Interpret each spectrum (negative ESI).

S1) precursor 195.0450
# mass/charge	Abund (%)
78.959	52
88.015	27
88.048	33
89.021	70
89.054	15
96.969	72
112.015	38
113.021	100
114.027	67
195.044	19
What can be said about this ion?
No confident match or formula. tR 624 s. CE 35.

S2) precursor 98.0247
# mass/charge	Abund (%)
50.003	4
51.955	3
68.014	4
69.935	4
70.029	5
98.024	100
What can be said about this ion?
Ion formula C4H4NO2-; adduct and structure open. (p = 0.98). tR 662 s. CE 35.

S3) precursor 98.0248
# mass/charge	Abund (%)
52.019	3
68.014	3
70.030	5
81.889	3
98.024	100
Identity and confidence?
Ion formula C4H4NO2-; adduct and structure open. (p = 1.00). tR 692 s. CE 35.

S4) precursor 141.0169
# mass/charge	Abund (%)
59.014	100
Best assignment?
Ion formula C4H6NaO4-; adduct and structure open. Another ion of the same compound would help confirm this. (p = 0.93). tR 707 s. CE 35.

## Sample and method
Source: Homo sapiens
Acquired on: Thermo Orbitrap Fusion Lumos Tribrid
Sample metadata: method: HILIC negative mode; clinical group: leukemia; material: pre-infusion CD19 CAR-T cells; sample source: CAR-T cells; outcome: Short term responders
Title: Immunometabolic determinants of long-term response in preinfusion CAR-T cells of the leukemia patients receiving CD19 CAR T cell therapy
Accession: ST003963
